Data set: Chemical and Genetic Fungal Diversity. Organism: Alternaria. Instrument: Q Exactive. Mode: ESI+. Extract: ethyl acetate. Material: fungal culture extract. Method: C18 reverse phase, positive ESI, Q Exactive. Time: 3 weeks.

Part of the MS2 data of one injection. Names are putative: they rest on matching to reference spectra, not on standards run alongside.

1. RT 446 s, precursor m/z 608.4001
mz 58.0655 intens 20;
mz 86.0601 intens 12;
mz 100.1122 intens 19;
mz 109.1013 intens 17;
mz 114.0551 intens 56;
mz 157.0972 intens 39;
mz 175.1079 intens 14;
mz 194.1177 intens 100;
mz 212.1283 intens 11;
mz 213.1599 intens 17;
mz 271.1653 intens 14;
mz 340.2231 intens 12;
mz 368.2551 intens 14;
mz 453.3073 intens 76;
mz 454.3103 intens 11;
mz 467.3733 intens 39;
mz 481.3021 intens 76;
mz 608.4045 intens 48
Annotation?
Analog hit: 3-L-Valinedestruxin B | CCC(C)C1NC(=O)C2CCCN2C(=O)C(CC(C)C)OC(=O)CCNC(=O)C(C)N(C)C(=O)C(C(C)C)NC1=O | [M+H]+ | delta +28.0313 | +C2H4. (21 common, 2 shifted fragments) Likely C31H53N5O7, observed as [M+H]+. The formula is firmer than the structure.
Annotated peaks: 608.4045 = C31H54N5O7+ precursor; 481.3021 = C24H41N4O6+; 453.3073 = C23H41N4O5+; 368.2551 = C19H34N3O4+; 340.2231 = C17H30N3O4+; 271.1653 = C13H23N2O4+; 213.1599 = C11H21N2O2+; 212.1283 = C11H18NO3+; 194.1177 = C11H16NO2+; 175.1079 = C7H15N2O3+; 157.0972 = C7H13N2O2+; 114.0551 = C5H8NO2+; 86.0601 = C4H8NO+; 58.0655 = C3H8N+

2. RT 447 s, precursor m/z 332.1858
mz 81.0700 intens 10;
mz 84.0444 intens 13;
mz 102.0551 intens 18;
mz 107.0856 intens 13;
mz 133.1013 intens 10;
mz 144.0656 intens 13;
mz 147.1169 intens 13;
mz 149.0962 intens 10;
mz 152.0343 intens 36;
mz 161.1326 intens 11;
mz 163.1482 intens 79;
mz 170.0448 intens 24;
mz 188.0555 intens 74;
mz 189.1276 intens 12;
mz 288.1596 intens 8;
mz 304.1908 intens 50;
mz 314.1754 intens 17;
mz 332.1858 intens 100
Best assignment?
Composition C19H26NO4+; not identified further. Estimated probability 1.00.
Annotated peaks: 332.1858 = C19H26NO4+ precursor; 314.1754 = C19H24NO3+; 304.1908 = C18H26NO3+; 288.1596 = C17H22NO3+; 189.1276 = C13H17O+; 170.0448 = C7H8NO4+; 163.1482 = C12H19+; 161.1326 = C12H17+; 152.0343 = C7H6NO3+; 149.0962 = C10H13O+; 147.1169 = C11H15+; 144.0656 = C6H10NO3+; 133.1013 = C10H13+; 107.0856 = C8H11+; 102.0551 = C4H8NO2+; 84.0444 = C4H6NO+; 81.0700 = C6H9+

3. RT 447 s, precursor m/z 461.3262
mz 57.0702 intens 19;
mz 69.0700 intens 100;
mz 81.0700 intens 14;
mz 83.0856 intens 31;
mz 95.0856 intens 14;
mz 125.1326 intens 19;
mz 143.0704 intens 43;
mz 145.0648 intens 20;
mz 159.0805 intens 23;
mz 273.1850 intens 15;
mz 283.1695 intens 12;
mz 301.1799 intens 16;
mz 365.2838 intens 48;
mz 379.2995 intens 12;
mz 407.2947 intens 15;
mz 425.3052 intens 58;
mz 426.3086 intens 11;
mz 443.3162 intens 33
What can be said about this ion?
Composition C28H45O5+; not identified further. Estimated probability 0.99.
Annotated peaks: 443.3162 = C28H43O4+; 425.3052 = C28H41O3+; 407.2947 = C28H39O2+; 379.2995 = C27H39O+; 365.2838 = C26H37O+; 301.1799 = C19H25O3+; 273.1850 = C18H25O2+; 159.0805 = C11H11O+; 145.0648 = C10H9O+; 143.0704 = C7H11O3+; 125.1326 = C9H17+; 95.0856 = C7H11+; 83.0856 = C6H11+; 81.0700 = C6H9+; 69.0700 = C5H9+; 57.0702 = C4H9+

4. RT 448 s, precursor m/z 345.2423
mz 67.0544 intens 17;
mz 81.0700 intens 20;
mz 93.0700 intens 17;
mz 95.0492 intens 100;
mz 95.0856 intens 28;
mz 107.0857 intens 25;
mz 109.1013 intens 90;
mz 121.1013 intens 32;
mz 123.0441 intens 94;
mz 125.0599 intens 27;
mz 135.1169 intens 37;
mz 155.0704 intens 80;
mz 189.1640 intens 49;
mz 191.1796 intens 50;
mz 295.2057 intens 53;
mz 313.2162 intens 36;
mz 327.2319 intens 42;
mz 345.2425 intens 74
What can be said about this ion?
Composition C22H33O3+; not identified further. Likely class: Prenol lipids. Estimated probability 1.00.
Annotated peaks: 345.2425 = C22H33O3+ precursor; 327.2319 = C22H31O2+; 313.2162 = C21H29O2+; 295.2057 = C21H27O+; 191.1796 = C14H23+; 189.1640 = C14H21+; 155.0704 = C8H11O3+; 135.1169 = C10H15+; 125.0599 = C7H9O2+; 123.0441 = C7H7O2+; 121.1013 = C9H13+; 109.1013 = C8H13+; 107.0857 = C8H11+; 95.0856 = C7H11+; 95.0492 = C6H7O+; 93.0700 = C7H9+; 81.0700 = C6H9+; 67.0544 = C5H7+

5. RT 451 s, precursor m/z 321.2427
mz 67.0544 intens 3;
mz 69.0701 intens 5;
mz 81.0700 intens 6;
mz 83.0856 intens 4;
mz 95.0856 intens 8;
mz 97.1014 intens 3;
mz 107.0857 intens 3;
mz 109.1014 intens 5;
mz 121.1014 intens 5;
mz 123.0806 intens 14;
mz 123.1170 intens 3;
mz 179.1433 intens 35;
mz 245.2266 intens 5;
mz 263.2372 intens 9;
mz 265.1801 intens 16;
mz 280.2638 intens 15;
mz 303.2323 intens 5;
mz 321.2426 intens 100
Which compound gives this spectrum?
Composition C20H33O3+; not identified further. Estimated probability 0.99.
Annotated peaks: 321.2426 = C20H33O3+ precursor; 303.2323 = C20H31O2+; 265.1801 = C16H25O3+; 263.2372 = C18H31O+; 245.2266 = C18H29+; 179.1433 = C12H19O+; 123.1170 = C9H15+; 123.0806 = C8H11O+; 121.1014 = C9H13+; 109.1014 = C8H13+; 107.0857 = C8H11+; 97.1014 = C7H13+; 95.0856 = C7H11+; 83.0856 = C6H11+; 81.0700 = C6H9+; 69.0701 = C5H9+; 67.0544 = C5H7+

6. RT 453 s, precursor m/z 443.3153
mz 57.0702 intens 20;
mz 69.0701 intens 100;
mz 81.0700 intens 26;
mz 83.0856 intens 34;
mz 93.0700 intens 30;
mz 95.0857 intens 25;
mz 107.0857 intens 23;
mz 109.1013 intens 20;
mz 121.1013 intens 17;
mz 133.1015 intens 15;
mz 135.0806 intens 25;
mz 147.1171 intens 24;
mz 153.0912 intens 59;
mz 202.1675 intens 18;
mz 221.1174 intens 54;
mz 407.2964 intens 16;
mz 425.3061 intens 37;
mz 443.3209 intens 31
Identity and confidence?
Ion formula probably C28H43O4+. Estimated probability 0.73.
Annotated peaks: 443.3209 = C28H43O4+ precursor; 425.3061 = C28H41O3+; 407.2964 = C28H39O2+; 221.1174 = C13H17O3+; 153.0912 = C9H13O2+; 147.1171 = C11H15+; 135.0806 = C9H11O+; 133.1015 = C10H13+; 121.1013 = C9H13+; 109.1013 = C8H13+; 107.0857 = C8H11+; 95.0857 = C7H11+; 93.0700 = C7H9+; 83.0856 = C6H11+; 81.0700 = C6H9+; 69.0701 = C5H9+; 57.0702 = C4H9+

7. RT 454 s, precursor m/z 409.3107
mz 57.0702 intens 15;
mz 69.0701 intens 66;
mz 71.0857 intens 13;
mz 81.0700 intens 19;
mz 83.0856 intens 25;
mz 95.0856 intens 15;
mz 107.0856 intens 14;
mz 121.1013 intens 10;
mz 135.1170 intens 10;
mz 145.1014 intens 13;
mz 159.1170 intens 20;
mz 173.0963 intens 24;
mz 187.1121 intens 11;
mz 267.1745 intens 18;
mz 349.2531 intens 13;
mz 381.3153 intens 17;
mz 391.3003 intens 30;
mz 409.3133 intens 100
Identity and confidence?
Unassigned.

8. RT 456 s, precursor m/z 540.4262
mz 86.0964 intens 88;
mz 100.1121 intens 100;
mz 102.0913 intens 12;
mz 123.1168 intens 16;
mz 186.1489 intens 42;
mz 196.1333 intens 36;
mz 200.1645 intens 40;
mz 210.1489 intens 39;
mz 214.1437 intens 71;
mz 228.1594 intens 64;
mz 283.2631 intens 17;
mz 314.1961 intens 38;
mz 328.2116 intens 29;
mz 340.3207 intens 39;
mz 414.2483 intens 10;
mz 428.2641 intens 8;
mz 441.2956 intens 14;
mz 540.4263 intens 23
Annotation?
Ion formula probably C31H58NO6+. Estimated probability 0.78.
Annotated peaks: 540.4263 = C31H58NO6+ precursor; 340.3207 = C21H42NO2+; 328.2116 = C17H30NO5+; 314.1961 = C16H28NO5+; 283.2631 = C18H35O2+; 228.1594 = C12H22NO3+; 214.1437 = C11H20NO3+; 210.1489 = C12H20NO2+; 200.1645 = C11H22NO2+; 196.1333 = C11H18NO2+; 186.1489 = C10H20NO2+; 123.1168 = C9H15+; 102.0913 = C5H12NO+; 100.1121 = C6H14N+; 86.0964 = C5H12N+

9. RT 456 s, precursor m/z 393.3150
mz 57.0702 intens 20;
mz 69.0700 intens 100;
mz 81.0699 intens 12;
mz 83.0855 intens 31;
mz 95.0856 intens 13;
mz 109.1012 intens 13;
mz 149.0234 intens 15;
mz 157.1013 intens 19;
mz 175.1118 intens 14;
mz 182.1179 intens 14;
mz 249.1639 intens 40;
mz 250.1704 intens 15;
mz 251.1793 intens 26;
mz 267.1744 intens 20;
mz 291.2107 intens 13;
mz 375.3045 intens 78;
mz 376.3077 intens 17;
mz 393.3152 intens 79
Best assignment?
Composition C28H41O+; not identified further. Likely class: Steroids and steroid derivatives. Estimated probability 0.96.
Annotated peaks: 393.3152 = C28H41O+ precursor; 375.3045 = C28H39+; 291.2107 = C22H27+; 267.1744 = C19H23O+; 251.1793 = C19H23+; 249.1639 = C19H21+; 175.1118 = C12H15O+; 157.1013 = C12H13+; 109.1012 = C8H13+; 95.0856 = C7H11+; 83.0855 = C6H11+; 81.0699 = C6H9+; 69.0700 = C5H9+; 57.0702 = C4H9+

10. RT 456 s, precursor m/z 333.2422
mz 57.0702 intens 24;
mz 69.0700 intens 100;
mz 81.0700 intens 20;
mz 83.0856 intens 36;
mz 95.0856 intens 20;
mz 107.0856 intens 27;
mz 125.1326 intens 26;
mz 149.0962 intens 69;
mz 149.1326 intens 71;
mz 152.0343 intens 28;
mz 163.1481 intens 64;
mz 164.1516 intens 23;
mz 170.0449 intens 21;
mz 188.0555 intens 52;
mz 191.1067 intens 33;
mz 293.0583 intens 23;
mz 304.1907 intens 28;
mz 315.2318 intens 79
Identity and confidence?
Composition C21H33O3+; not identified further. Likely class: Prenol lipids. Estimated probability 1.00.
Annotated peaks: 315.2318 = C21H31O2+; 191.1067 = C12H15O2+; 163.1481 = C12H19+; 149.1326 = C11H17+; 149.0962 = C10H13O+; 125.1326 = C9H17+; 107.0856 = C8H11+; 95.0856 = C7H11+; 83.0856 = C6H11+; 81.0700 = C6H9+; 69.0700 = C5H9+; 57.0702 = C4H9+

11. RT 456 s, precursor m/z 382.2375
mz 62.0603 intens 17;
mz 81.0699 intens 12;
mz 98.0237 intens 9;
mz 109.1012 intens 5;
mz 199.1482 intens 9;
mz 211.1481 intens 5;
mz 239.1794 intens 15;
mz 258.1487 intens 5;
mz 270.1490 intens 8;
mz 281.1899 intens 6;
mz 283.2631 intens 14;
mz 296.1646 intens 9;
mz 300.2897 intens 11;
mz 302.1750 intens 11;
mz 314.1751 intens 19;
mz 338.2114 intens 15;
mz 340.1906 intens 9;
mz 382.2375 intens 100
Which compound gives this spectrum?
Composition C24H32NO3+; not identified further. Estimated probability 0.93.
Annotated peaks: 382.2375 = C24H32NO3+ precursor; 340.1906 = C21H26NO3+; 338.2114 = C22H28NO2+; 314.1751 = C19H24NO3+; 302.1750 = C18H24NO3+; 296.1646 = C19H22NO2+; 281.1899 = C20H25O+; 270.1490 = C17H20NO2+; 258.1487 = C16H20NO2+; 239.1794 = C18H23+; 211.1481 = C16H19+; 199.1482 = C15H19+; 109.1012 = C8H13+; 98.0237 = C4H4NO2+; 81.0699 = C6H9+; 62.0603 = C2H8NO+

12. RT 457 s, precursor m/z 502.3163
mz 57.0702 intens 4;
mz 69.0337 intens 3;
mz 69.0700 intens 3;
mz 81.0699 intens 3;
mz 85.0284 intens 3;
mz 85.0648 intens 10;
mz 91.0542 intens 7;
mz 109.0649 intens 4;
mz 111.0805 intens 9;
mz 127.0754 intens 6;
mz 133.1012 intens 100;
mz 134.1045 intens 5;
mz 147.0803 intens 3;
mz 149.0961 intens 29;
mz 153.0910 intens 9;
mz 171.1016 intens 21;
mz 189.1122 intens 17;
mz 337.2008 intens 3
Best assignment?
[M+NH4]+ of C29H40O6; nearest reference CCCc1ccc(C2OC(C(O)CO)C3OC(c4ccc(CCC)cc4)OC(CCC)C3O2)cc1, or a close isomer.
Annotated peaks: 189.1122 = C9H17O4+; 171.1016 = C9H15O3+; 153.0910 = C9H13O2+; 149.0961 = C10H13O+; 147.0803 = C10H11O+; 133.1012 = C10H13+; 109.0649 = C7H9O+; 91.0542 = C7H7+; 85.0648 = C5H9O+

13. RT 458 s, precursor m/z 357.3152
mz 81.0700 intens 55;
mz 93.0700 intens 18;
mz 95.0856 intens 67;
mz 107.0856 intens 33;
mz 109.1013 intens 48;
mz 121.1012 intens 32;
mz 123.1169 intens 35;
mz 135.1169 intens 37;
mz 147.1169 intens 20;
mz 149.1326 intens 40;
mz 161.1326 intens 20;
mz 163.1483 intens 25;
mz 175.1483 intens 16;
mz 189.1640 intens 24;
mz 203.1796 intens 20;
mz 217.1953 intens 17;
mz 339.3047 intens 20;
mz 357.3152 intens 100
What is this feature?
Composition C25H41O+; not identified further. Estimated probability 0.99.
Annotated peaks: 357.3152 = C25H41O+ precursor; 339.3047 = C25H39+; 217.1953 = C16H25+; 203.1796 = C15H23+; 189.1640 = C14H21+; 175.1483 = C13H19+; 163.1483 = C12H19+; 161.1326 = C12H17+; 149.1326 = C11H17+; 147.1169 = C11H15+; 135.1169 = C10H15+; 123.1169 = C9H15+; 121.1012 = C9H13+; 109.1013 = C8H13+; 107.0856 = C8H11+; 95.0856 = C7H11+; 93.0700 = C7H9+; 81.0700 = C6H9+

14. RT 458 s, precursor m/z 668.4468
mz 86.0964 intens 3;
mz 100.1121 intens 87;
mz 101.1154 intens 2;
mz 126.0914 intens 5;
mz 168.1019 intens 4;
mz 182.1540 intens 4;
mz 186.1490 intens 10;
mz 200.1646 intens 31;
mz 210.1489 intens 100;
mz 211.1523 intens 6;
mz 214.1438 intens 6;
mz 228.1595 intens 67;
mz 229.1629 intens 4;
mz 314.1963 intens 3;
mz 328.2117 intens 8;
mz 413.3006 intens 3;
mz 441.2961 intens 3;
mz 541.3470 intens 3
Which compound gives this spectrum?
Composition C35H62N3O9+; not identified further. Likely class: Peptidomimetics. Estimated probability 1.00.
Annotated peaks: 328.2117 = C17H30NO5+; 228.1595 = C12H22NO3+; 214.1438 = C11H20NO3+; 210.1489 = C12H20NO2+; 200.1646 = C11H22NO2+; 186.1490 = C10H20NO2+; 168.1019 = C9H14NO2+; 126.0914 = C7H12NO+; 100.1121 = C6H14N+

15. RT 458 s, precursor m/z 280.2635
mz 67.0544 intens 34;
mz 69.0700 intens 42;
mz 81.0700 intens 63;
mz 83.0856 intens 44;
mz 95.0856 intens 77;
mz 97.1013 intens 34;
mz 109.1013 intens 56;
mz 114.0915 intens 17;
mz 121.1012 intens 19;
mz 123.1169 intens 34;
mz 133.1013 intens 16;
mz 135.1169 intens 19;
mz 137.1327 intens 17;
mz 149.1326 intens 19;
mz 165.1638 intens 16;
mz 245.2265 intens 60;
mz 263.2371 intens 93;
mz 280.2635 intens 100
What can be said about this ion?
Composition C18H34NO+; not identified further. Likely class: Fatty Acyls. May be an in-source fragment. Estimated probability 1.00.
Annotated peaks: 280.2635 = C18H34NO+ precursor; 263.2371 = C18H31O+; 245.2265 = C18H29+; 165.1638 = C12H21+; 149.1326 = C11H17+; 137.1327 = C10H17+; 135.1169 = C10H15+; 133.1013 = C10H13+; 123.1169 = C9H15+; 121.1012 = C9H13+; 114.0915 = C6H12NO+; 109.1013 = C8H13+; 97.1013 = C7H13+; 95.0856 = C7H11+; 83.0856 = C6H11+; 81.0700 = C6H9+; 69.0700 = C5H9+; 67.0544 = C5H7+

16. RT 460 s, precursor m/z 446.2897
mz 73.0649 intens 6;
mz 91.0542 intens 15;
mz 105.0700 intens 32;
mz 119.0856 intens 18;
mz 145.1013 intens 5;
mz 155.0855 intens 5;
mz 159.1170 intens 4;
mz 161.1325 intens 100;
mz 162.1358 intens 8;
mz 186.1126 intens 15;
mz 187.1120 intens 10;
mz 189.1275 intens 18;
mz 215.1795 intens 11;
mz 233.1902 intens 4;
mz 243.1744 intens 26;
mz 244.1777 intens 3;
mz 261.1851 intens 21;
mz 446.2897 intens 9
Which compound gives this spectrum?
Composition C26H40NO5+; not identified further. Estimated probability 0.99.
Annotated peaks: 446.2897 = C26H40NO5+ precursor; 261.1851 = C17H25O2+; 243.1744 = C17H23O+; 215.1795 = C16H23+; 189.1275 = C13H17O+; 187.1120 = C13H15O+; 186.1126 = C9H16NO3+; 161.1325 = C12H17+; 159.1170 = C12H15+; 155.0855 = C12H11+; 145.1013 = C11H13+; 119.0856 = C9H11+; 105.0700 = C8H9+; 91.0542 = C7H7+; 73.0649 = C4H9O+

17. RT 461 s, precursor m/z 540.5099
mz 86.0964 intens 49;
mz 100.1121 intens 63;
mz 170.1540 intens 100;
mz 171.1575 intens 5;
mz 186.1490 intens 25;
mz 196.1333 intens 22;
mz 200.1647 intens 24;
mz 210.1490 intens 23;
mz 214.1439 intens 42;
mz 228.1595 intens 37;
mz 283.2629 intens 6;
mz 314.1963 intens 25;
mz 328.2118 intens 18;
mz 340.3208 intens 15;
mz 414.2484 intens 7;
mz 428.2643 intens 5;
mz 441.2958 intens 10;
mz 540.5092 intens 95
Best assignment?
Best formula C32H65N3O3 as [M+H]+; not identified further.
Annotated peaks: 540.5092 = C32H66N3O3+ precursor; 340.3208 = C21H42NO2+; 283.2629 = C18H35O2+; 228.1595 = C12H22NO3+; 214.1439 = C11H20NO3+; 210.1490 = C12H20NO2+; 200.1647 = C11H22NO2+; 196.1333 = C11H18NO2+; 186.1490 = C10H20NO2+; 170.1540 = C10H20NO+; 100.1121 = C6H14N+; 86.0964 = C5H12N+

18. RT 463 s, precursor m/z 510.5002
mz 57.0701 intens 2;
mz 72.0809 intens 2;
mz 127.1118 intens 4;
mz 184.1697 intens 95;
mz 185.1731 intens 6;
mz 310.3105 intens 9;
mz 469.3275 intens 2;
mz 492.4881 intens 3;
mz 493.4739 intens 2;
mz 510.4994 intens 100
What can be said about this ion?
Likely formula C31H63N3O2 ([M+H]+, ion C31H64N3O2+). Likely class: Fatty Acyls. Estimated probability 0.98.
Annotated peaks: 510.4994 = C31H64N3O2+ precursor; 310.3105 = C20H40NO+; 184.1697 = C11H22NO+
Candidates for C31H63N3O2 [M+H]+, with the chance of each: 20% CCCCCCCCCCCCCCCC(=O)NCCCCNCCCNC(=O)CCCCCCC (in silico); 80% none of these

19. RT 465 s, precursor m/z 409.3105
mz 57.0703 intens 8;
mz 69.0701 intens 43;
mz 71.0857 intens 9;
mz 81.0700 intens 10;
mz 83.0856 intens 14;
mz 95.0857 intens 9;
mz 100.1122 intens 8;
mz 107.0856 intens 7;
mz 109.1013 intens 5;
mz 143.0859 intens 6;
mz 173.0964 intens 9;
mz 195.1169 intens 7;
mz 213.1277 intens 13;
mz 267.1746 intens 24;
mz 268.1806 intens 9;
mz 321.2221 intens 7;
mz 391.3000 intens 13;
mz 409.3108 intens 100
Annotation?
Ion formula probably C28H41O2+. Estimated probability 0.81.
Annotated peaks: 409.3108 = C28H41O2+ precursor; 391.3000 = C28H39O+; 321.2221 = C23H29O+; 267.1746 = C19H23O+; 213.1277 = C15H17O+; 195.1169 = C15H15+; 173.0964 = C12H13O+; 143.0859 = C11H11+; 109.1013 = C8H13+; 107.0856 = C8H11+; 95.0857 = C7H11+; 83.0856 = C6H11+; 81.0700 = C6H9+; 71.0857 = C5H11+; 69.0701 = C5H9+; 57.0703 = C4H9+

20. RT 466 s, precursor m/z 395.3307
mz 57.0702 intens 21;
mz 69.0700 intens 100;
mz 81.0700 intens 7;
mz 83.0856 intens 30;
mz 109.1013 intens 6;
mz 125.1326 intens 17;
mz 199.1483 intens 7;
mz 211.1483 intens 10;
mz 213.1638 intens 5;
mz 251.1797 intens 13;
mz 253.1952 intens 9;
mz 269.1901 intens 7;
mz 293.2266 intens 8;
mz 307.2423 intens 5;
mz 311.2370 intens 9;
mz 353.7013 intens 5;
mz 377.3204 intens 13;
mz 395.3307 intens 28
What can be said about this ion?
Composition C28H43O+; not identified further. Likely class: Steroids and steroid derivatives. Estimated probability 1.00.
Annotated peaks: 395.3307 = C28H43O+ precursor; 377.3204 = C28H41+; 311.2370 = C22H31O+; 307.2423 = C23H31+; 293.2266 = C22H29+; 269.1901 = C19H25O+; 253.1952 = C19H25+; 251.1797 = C19H23+; 213.1638 = C16H21+; 211.1483 = C16H19+; 199.1483 = C15H19+; 125.1326 = C9H17+; 109.1013 = C8H13+; 83.0856 = C6H11+; 81.0700 = C6H9+; 69.0700 = C5H9+; 57.0702 = C4H9+

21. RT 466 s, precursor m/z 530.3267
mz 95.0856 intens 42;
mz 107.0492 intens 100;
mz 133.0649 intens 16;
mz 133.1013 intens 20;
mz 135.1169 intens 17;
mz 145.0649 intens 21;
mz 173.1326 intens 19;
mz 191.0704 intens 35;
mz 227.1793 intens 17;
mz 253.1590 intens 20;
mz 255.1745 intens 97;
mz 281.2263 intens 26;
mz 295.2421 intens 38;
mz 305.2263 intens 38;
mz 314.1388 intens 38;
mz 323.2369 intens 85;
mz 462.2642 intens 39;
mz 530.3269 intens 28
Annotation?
Composition C34H44NO4+; not identified further. Estimated probability 0.98.
Annotated peaks: 530.3269 = C34H44NO4+ precursor; 462.2642 = C29H36NO4+; 323.2369 = C23H31O+; 314.1388 = C18H20NO4+; 305.2263 = C23H29+; 295.2421 = C22H31+; 281.2263 = C21H29+; 255.1745 = C18H23O+; 253.1590 = C18H21O+; 227.1793 = C17H23+; 191.0704 = C11H11O3+; 173.1326 = C13H17+; 145.0649 = C10H9O+; 135.1169 = C10H15+; 133.1013 = C10H13+; 133.0649 = C9H9O+; 107.0492 = C7H7O+; 95.0856 = C7H11+

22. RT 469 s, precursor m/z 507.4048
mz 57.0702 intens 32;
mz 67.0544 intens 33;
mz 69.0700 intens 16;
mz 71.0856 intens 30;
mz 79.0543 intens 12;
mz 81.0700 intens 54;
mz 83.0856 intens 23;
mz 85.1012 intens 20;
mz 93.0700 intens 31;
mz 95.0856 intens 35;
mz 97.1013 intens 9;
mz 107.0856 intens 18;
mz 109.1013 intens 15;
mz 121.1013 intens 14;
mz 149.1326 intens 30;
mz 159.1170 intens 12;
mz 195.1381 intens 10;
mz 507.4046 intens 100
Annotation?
Ion formula probably C31H55O5+.
Annotated peaks: 507.4046 = C31H55O5+ precursor; 195.1381 = C12H19O2+; 159.1170 = C12H15+; 149.1326 = C11H17+; 121.1013 = C9H13+; 109.1013 = C8H13+; 107.0856 = C8H11+; 97.1013 = C7H13+; 95.0856 = C7H11+; 93.0700 = C7H9+; 85.1012 = C6H13+; 83.0856 = C6H11+; 81.0700 = C6H9+; 79.0543 = C6H7+; 71.0856 = C5H11+; 69.0700 = C5H9+; 67.0544 = C5H7+; 57.0702 = C4H9+

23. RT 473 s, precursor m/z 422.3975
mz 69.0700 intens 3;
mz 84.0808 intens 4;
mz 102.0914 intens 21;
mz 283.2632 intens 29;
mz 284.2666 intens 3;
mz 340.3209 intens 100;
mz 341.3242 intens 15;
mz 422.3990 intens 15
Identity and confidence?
Composition C27H52NO2+; not identified further. Estimated probability 0.96.
Annotated peaks: 422.3990 = C27H52NO2+ precursor; 340.3209 = C21H42NO2+; 283.2632 = C18H35O2+; 102.0914 = C5H12NO+; 84.0808 = C5H10N+

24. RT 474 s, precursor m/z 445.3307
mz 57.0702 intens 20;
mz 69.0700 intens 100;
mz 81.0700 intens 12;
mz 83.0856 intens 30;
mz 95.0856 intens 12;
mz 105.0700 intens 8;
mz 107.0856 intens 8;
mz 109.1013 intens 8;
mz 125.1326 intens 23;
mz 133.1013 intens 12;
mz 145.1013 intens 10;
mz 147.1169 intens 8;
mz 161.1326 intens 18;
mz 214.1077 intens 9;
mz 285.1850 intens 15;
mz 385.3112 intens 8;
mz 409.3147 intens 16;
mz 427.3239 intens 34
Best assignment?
Composition C28H45O4+; not identified further. Estimated probability 1.00.
Annotated peaks: 385.3112 = C26H41O2+; 285.1850 = C19H25O2+; 161.1326 = C12H17+; 147.1169 = C11H15+; 145.1013 = C11H13+; 133.1013 = C10H13+; 125.1326 = C9H17+; 109.1013 = C8H13+; 107.0856 = C8H11+; 105.0700 = C8H9+; 95.0856 = C7H11+; 83.0856 = C6H11+; 81.0700 = C6H9+; 69.0700 = C5H9+; 57.0702 = C4H9+
Candidates for C28H44O4 [M+H]+, with the chance of each: 8% CC(C)C(C)C=CC(C)C1CCC2C1(C)CCC1C23OOC2(CC(O)CCC12C)C1OC13; 3% CC(C)C(C)C=CC(C)C1CCC2C1(C)CCC1C23OOC2(C=C3O)CC(O)CCC12C; 89% none of these

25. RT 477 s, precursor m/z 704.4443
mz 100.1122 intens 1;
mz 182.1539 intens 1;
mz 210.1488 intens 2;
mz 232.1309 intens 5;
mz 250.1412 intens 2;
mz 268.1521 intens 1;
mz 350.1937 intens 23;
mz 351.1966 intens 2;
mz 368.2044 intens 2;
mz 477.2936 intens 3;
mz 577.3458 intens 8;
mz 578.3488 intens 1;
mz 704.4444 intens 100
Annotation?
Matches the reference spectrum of Enniatin A. Formula C36H63N3O9, ion [M+Na]+, structure CCC(C)C1C(=O)OC(C(C)C)C(=O)N(C)C(C(C)CC)C(=O)OC(C(C)C)C(=O)N(C)C(C(C)CC)C(=O)OC(C(C)C)C(=O)N1C. Regioisomers cannot be ruled out by MS2. (Organic acids and derivatives / Peptidomimetics).
Annotated peaks: 704.4444 = C36H63N3NaO9+ precursor; 577.3458 = C29H50N2NaO8+; 477.2936 = C24H42N2NaO6+; 268.1521 = C12H23NNaO4+; 250.1412 = C12H21NNaO3+; 232.1309 = C12H19NNaO2+; 210.1488 = C12H20NO2+; 182.1539 = C11H20NO+; 100.1122 = C6H14N+

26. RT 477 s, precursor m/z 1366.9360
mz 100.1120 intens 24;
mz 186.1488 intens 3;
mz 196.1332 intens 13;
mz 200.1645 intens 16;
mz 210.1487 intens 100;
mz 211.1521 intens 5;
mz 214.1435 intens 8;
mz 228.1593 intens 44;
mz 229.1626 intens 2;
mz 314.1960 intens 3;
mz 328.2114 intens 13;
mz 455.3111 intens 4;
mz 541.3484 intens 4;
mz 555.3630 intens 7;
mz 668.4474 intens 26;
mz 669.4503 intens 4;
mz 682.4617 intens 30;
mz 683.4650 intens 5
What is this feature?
Not annotated.

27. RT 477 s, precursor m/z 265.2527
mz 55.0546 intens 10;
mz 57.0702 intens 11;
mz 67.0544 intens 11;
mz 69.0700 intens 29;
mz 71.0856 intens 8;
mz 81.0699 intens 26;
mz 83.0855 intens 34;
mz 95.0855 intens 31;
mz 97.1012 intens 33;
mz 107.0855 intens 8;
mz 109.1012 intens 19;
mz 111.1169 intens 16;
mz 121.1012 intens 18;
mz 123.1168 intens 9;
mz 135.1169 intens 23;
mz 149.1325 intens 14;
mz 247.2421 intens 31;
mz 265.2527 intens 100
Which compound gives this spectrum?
Composition C18H33O+; not identified further. Likely class: Fatty Acyls. Estimated probability 1.00.
Annotated peaks: 265.2527 = C18H33O+ precursor; 247.2421 = C18H31+; 149.1325 = C11H17+; 135.1169 = C10H15+; 123.1168 = C9H15+; 121.1012 = C9H13+; 111.1169 = C8H15+; 109.1012 = C8H13+; 107.0855 = C8H11+; 97.1012 = C7H13+; 95.0855 = C7H11+; 83.0855 = C6H11+; 81.0699 = C6H9+; 71.0856 = C5H11+; 69.0700 = C5H9+; 67.0544 = C5H7+; 57.0702 = C4H9+; 55.0546 = C4H7+

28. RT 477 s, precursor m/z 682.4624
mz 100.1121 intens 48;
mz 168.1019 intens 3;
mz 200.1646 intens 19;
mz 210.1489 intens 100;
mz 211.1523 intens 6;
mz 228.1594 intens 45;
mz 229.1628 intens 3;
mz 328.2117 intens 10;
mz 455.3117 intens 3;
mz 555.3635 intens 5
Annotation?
[M+H]+, C36H63N3O9, CCC(C)C1C(=O)OC(C(C)C)C(=O)N(C)C(C(C)CC)C(=O)OC(C(C)C)C(=O)N(C)C(C(C)CC)C(=O)OC(C(C)C)C(=O)N1C, Enniatin A [level 2] Isomers are not excluded. Co-elutes with 26, which gives this ion as a fragment: possibly formed in the source.
Annotated peaks: 328.2117 = C17H30NO5+; 228.1594 = C12H22NO3+; 210.1489 = C12H20NO2+; 200.1646 = C11H22NO2+; 100.1121 = C6H14N+

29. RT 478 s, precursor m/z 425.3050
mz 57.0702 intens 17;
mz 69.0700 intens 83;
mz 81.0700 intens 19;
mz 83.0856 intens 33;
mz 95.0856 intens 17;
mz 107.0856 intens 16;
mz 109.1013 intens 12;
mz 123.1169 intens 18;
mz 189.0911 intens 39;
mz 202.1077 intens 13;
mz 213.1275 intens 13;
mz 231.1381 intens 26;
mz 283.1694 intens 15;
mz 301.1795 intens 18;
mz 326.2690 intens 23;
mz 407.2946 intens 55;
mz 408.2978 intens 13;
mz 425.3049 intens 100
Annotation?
Composition C28H41O3+; not identified further. Estimated probability 1.00.
Annotated peaks: 425.3049 = C28H41O3+ precursor; 407.2946 = C28H39O2+; 301.1795 = C19H25O3+; 283.1694 = C19H23O2+; 231.1381 = C15H19O2+; 213.1275 = C15H17O+; 189.0911 = C12H13O2+; 123.1169 = C9H15+; 109.1013 = C8H13+; 107.0856 = C8H11+; 95.0856 = C7H11+; 83.0856 = C6H11+; 81.0700 = C6H9+; 69.0700 = C5H9+; 57.0702 = C4H9+
